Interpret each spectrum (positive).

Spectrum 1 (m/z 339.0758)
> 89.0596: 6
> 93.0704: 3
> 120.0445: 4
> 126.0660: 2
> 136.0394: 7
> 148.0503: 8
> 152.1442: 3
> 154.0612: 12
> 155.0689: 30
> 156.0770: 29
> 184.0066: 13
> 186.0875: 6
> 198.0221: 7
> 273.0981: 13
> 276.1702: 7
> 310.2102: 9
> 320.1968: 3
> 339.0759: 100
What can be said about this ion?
Fragment formulas: 273.0981 C13H13N4O3+, 184.0066 C7H6NO3S+, 156.0770 C6H10N3O2+, 154.0612 C6H8N3O2+, 148.0503 C7H6N3O+, 136.0394 C7H6NO2+. C13H15N4O5S+; most likely C13H14N4O5S as [M+H]+. No structure assigned. Class: Benzene and substituted derivatives. RT = 2.5 min.
Structure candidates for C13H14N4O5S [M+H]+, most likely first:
- COc1cc(NS(=O)(=O)c2ccc(NC=O)cc2)nc(OC)n1: 49%
- COc1cc(OC)nc(NS(=O)(=O)c2ccc(NC=O)cc2)n1 (in silico): 6%
- something else: 45%

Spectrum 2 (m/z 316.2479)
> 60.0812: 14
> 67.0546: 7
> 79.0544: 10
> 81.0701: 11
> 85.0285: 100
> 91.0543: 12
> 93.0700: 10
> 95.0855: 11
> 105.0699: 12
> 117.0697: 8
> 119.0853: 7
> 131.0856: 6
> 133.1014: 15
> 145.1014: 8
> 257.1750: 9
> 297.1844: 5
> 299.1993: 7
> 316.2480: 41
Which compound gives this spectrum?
Fragments: 133.1014 C10H13+, 105.0699 C8H9+, 91.0543 C7H7+, 85.0285 C4H5O2+, 81.0701 C6H9+, 60.0812 C3H10N+. Lipid: CAR 10:0 (C17H33NO4, [M+H]+). RT = 3.3 min

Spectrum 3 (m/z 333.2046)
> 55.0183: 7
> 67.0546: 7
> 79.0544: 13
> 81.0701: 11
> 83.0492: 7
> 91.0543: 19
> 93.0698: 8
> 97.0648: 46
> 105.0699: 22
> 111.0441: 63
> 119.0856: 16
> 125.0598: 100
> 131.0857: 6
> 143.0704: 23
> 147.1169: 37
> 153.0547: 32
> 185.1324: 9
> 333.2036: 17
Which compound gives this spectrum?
Main product ions: 147.1169 C11H15+, 125.0598 C7H9O2+, 111.0441 C6H7O2+, 105.0699 C8H9+, 97.0648 C6H9O+, 91.0543 C7H7+. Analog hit: hydroxyprogesterone | CC(=O)C1(O)CCC2C3CCC4=CC(=O)CCC4(C)C3CCC21C | [M+H]+ | delta +1.9793 | +O -CH2. So [M+H]+ of C20H28O4. Treat the relationship as a lead only. RT = 3.9 min

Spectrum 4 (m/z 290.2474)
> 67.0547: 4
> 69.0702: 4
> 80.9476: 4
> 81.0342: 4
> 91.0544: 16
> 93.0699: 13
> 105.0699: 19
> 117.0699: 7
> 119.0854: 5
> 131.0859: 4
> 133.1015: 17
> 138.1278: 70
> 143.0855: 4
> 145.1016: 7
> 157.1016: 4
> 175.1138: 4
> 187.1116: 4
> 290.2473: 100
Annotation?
Assigned ions: 138.1278 C9H16N+, 133.1015 C10H13+, 105.0699 C8H9+. Composition C19H32NO+; not identified further. RT = 3.0 min.
Structure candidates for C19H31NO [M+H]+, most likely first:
- CC12CCC3C(CC=C4CC(O)CCC43C)C1CCCN2: 9%
- C=CC=CC1C(O)CCCC12CCCC(CCCC=C)N2 (in silico): 3%
- something else: 88%

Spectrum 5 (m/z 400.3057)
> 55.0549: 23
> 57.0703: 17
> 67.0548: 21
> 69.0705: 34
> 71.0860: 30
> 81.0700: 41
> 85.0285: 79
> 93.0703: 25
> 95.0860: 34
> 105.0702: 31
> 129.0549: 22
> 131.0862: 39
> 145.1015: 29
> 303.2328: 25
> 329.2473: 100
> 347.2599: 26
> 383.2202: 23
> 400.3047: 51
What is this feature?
Main product ions: 329.2473 C22H33O2+, 85.0285 C4H5O2+, 81.0700 C6H9+. Level 3: CAR 15:1;O | C22H41NO5 | [M+H]+. RT = 3.4 min

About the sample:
Source given for the study: environmental samples
MS platform: Q Exactive
Preparation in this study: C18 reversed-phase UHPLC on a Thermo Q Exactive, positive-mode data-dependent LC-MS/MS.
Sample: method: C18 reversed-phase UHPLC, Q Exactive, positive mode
Title: EMP 500 Metabolomics
Accession: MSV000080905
